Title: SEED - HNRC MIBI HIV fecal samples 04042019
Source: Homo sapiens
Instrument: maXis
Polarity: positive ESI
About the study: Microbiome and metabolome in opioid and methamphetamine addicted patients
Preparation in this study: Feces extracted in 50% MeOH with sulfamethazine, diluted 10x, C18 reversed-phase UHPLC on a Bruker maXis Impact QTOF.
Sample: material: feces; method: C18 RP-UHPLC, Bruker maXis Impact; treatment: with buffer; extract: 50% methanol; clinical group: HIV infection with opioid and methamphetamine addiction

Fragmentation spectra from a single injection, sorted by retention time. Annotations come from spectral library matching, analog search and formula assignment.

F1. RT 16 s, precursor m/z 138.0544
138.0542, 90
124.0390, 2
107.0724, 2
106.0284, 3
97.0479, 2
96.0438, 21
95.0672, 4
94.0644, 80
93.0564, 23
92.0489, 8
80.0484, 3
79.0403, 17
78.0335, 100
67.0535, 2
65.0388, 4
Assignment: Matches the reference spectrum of Homarine. Formula C7H7NO2, ion [M+H]+, structure C[n+]1ccccc1C(=O)[O-]. Compound class: Pyridines and derivatives.
Peaks: 67.0535: C5H7+; 78.0335: C5H4N+; 80.0484: C5H6N+; 92.0489: C6H6N+; 93.0564: C6H7N+•; 94.0644: C6H8N+; 138.0542: C7H8NO2+ precursor

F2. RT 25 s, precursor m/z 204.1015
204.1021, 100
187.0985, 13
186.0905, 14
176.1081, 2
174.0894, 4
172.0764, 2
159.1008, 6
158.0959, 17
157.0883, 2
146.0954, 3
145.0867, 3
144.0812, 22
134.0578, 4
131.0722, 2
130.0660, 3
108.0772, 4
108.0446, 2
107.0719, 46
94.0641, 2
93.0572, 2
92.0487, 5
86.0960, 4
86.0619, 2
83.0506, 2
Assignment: Ion formula C12H14NO2+; adduct and structure open. Estimated probability 0.99.
Peaks: 92.0487: C6H6N+; 94.0641: C6H8N+; 107.0719: C7H9N+•; 144.0812: C10H10N+; 146.0954: C10H12N+; 158.0959: C11H12N+; 186.0905: C12H12NO+; 187.0985: C12H13NO+•; 204.1021: C12H14NO2+ precursor
Chance of each structure for C12H13NO2 [M+H]+: Cc1ccc(Cc2ccc(CO)o2)cn1 (in silico): 11%; none of these: 89%

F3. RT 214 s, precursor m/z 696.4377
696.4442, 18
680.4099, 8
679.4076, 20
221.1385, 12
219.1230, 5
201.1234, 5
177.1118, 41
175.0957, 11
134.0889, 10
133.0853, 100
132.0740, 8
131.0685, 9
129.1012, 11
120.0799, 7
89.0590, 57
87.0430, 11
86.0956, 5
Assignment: Ion formula C30H66NO16+; adduct and structure open. Likely class: Organooxygen compounds. Estimated probability 0.99.
Peaks: 87.0430: C4H7O2+; 89.0590: C4H9O2+; 133.0853: C6H13O3+; 175.0957: C8H15O4+; 177.1118: C8H17O4+; 219.1230: C10H19O5+; 221.1385: C10H21O5+; 679.4076: C30H63O16+

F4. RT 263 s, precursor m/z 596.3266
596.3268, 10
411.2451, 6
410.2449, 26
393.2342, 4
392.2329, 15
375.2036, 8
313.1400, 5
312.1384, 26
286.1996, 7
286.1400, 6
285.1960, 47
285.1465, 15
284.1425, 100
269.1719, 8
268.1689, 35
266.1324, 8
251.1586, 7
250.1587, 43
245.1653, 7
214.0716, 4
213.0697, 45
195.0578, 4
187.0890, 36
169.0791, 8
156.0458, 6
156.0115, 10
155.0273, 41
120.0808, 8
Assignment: Ion C32H46N5O4S+, likely [M+H]+ of C32H45N5O4S; structure open. Likely class: Carboxylic acids and derivatives. Estimated probability 0.96.
Peaks: 120.0808: C8H10N+; 155.0273: C6H7N2OS+; 156.0115: C6H6NO2S+; 169.0791: C8H13N2S+; 187.0890: C8H15N2OS+; 195.0578: C9H11N2OS+; 213.0697: C17H9+; 285.1960: C18H25N2O+; 312.1384: C22H18NO+; 411.2451: C25H35N2OS+; 596.3268: C32H46N5O4S+ precursor
Chance of each structure for C32H45N5O4S [M+H]+: CC(C)C(NC(=O)N(C)Cc1csc(C(C)(C)O)n1)C(=O)NC(Cc1ccccc1)CC(O)C(N)Cc1ccccc1: 55%; CC(C)C1=NC(CN(C)C(=O)NC(C(=O)NC(Cc2ccccc2)CC(O)C(N)Cc2ccccc2)C(C)C)=CS1=O: 4%; CC(C)c1scc(CN(C)C(=O)NC(C(=O)NC(Cc2ccccc2)CC(O)C(N)Cc2ccccc2)C(C)C)[n+]1[O-]: 3%; none of these: 38%

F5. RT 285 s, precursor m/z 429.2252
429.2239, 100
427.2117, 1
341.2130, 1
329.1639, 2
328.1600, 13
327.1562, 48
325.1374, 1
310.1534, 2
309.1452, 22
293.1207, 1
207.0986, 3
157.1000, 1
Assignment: Ion C23H34NaO6+, likely [M+Na]+ of C23H34O6; structure open. Estimated probability 0.98.
Peaks: 207.0986: C10H16NaO3+; 309.1452: C18H22NaO3+; 429.2239: C23H34NaO6+ precursor
Chance of each structure for C23H34O6 [M+Na]+: pravastatin lactone, CCC(C)C(=O)OC1CC(O)C=C2C=CC(C)C(CCC3CC(O)CC(=O)O3)C21: 11%; CCC(C)C(=O)OC1CC=CC2=CC(O)C(C)C(CCC3CC(O)CC(=O)O3)C21: 8%; none of these: 81%

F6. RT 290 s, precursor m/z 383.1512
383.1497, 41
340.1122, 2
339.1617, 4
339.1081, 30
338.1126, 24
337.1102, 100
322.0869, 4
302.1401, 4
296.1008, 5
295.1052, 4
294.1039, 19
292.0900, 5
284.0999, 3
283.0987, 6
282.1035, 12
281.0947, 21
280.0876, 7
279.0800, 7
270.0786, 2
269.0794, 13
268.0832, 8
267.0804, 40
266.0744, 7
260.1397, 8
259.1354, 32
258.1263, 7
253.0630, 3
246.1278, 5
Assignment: Ion C22H24ClN2O2+, likely [M+H]+ of C22H23ClN2O2; structure open. Likely class: Benzazepines. Estimated probability 1.00.
Peaks: 246.1278: C18H16N+; 258.1263: C19H16N+; 259.1354: C19H17N+•; 267.0804: C17H14ClN+•; 280.0876: C18H15ClN+; 281.0947: C18H16ClN+•; 282.1035: C18H17ClN+; 294.1039: C19H17ClN+; 337.1102: C20H18ClN2O+; 339.1617: C21H24ClN2+; 383.1497: C22H24ClN2O2+ precursor

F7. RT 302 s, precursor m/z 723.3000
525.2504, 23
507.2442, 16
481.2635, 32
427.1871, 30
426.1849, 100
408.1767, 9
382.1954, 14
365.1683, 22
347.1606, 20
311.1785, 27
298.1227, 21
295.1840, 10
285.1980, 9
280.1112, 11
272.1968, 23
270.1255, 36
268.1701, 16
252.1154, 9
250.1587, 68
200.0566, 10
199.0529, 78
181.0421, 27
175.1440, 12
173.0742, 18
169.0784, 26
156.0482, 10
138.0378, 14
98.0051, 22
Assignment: Ion C36H47N6O6S2+, likely [M+H]+ of C36H46N6O6S2; structure open. Likely class: Carboxylic acids and derivatives. Estimated probability 0.97.
Peaks: 98.0051: C4H4NS+; 169.0784: C8H13N2S+; 173.0742: C7H13N2OS+; 175.1440: C8H19N2O2+; 181.0421: C8H9N2OS+; 252.1154: C12H18N3OS+; 268.1701: C13H24N4S+•; 272.1968: C13H26N3O3+; 285.1980: C15H29N2OS+
Chance of each structure for C36H46N6O6S2 [M+H]+: CC(C)c1nc(CN(O)C(=O)NC(C(=O)NC(Cc2ccccc2)CC(O)C(Cc2ccccc2)NC(=O)OCc2cncs2)C(C)C)cs1: 22%; CC(C)C(NC(=O)NCc1csc(C(C)(C)O)n1)C(=O)NC(Cc1ccccc1)CC(O)C(Cc1ccccc1)NC(=O)OCc1cncs1 (in silico): 14%; none of these: 64%

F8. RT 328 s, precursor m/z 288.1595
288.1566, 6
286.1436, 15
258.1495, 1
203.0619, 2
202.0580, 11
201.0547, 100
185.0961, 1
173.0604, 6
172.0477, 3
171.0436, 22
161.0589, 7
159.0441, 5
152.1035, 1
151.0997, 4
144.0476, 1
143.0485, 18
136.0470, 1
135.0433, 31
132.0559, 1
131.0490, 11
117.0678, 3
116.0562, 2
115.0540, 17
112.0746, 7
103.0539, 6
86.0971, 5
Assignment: Ion formula C17H22NO3+; adduct and structure open. Likely class: Benzodioxoles. Estimated probability 1.00.
Peaks: 103.0539: C8H7+; 112.0746: C6H10NO+; 115.0540: C9H7+; 131.0490: C9H7O+; 135.0433: C8H7O2+; 143.0485: C10H7O+; 159.0441: C10H7O2+; 161.0589: C10H9O2+; 171.0436: C11H7O2+; 201.0547: C12H9O3+; 288.1566: C17H22NO3+ precursor

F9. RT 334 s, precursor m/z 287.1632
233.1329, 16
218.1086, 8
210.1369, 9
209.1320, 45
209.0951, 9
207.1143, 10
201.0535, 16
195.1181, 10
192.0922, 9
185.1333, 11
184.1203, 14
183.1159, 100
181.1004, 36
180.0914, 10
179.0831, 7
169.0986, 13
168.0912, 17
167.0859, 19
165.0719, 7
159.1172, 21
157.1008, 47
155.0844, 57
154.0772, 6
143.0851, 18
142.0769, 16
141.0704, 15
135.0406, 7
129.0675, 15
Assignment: Ion formula C18H23O3+; adduct and structure open. Estimated probability 0.99.
Peaks: 142.0769: C11H10+•; 143.0851: C11H11+; 155.0844: C12H11+; 157.1008: C12H13+; 181.1004: C14H13+; 183.1159: C14H15+; 201.0535: C12H9O3+; 209.0951: C15H13O+; 209.1320: C16H17+

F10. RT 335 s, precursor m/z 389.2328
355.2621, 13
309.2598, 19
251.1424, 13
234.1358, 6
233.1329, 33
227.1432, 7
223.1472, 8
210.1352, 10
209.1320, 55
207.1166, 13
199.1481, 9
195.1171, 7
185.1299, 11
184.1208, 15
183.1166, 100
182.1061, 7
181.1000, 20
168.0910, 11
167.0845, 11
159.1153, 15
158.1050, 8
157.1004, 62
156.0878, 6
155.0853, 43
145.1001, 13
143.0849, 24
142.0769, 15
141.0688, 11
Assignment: Ion formula C23H33O5+; adduct and structure open. Estimated probability 1.00.
Peaks: 141.0688: C11H9+; 142.0769: C11H10+•; 143.0849: C11H11+; 145.1001: C11H13+; 155.0853: C12H11+; 157.1004: C12H13+; 159.1153: C12H15+; 167.0845: C13H11+; 181.1000: C14H13+; 183.1166: C14H15+; 195.1171: C15H15+; 199.1481: C15H19+; 207.1166: C16H15+; 209.1320: C16H17+; 223.1472: C17H19+; 227.1432: C16H19O+

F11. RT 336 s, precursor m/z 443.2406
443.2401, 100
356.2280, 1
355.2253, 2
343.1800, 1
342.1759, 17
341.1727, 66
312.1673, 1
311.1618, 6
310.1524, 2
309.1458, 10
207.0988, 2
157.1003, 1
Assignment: Ion C24H36NaO6+, likely [M+Na]+ of C24H36O6; structure open. Likely class: Lactones. Estimated probability 0.98.
Peaks: 309.1458: C18H22NaO3+; 311.1618: C18H24NaO3+; 443.2401: C24H36NaO6+ precursor
Chance of each structure for C24H36O6 [M+Na]+: CCC(C)C(=O)OC1CC(OC)C=C2C=CC(C)C(CCC3CC(O)CC(=O)O3)C21: 17%; CCC(C)C(=O)OC1CC(CO)C=C2C=CC(C)C(CCC3CC(O)CC(=O)O3)C21: 11%; CCC(C)C(=O)OC1CC(C)CC2=CC(=O)C(C)C(CCC3CC(O)CC(=O)O3)C21: 10%; CCC(C)C(=O)OC1CC(O)C=C2C=CC(C)C(CCC3CC(OC)CC(=O)O3)C21: 5%; none of these: 57%

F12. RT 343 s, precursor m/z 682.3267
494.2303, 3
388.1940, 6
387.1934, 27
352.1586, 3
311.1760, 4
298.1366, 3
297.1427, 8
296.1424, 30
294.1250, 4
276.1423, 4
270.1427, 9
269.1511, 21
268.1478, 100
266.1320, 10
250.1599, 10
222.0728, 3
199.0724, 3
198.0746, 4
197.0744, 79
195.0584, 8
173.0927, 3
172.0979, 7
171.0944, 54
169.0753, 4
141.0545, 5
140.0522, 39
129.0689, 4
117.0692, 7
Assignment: Ion C35H48N5O7S+, likely [M+H]+ of C35H47N5O7S; structure open. Estimated probability 0.92.
Peaks: 117.0692: C9H9+; 140.0522: C7H10NS+; 171.0944: C8H15N2S+; 195.0584: C9H11N2OS+; 197.0744: C9H13N2OS+; 198.0746: C9H12NO4+; 266.1320: C13H20N3OS+; 297.1427: C14H21N2O5+
Chance of each structure for C35H47N5O7S [M+H]+: CC(C)c1nc(CN(C)C(=O)NC(C(=O)NC(Cc2ccccc2)CC(O)C(Cc2ccccc2)NC(=O)OCC(=O)O)C(C)C)cs1 (in silico): 19%; CC(C)c1nc(CN(C)C(=O)NC(C(=O)NC(Cc2ccccc2)C(O)CC(Cc2ccccc2)NC(=O)OCC(=O)O)C(C)C)cs1 (in silico): 4%; none of these: 77%
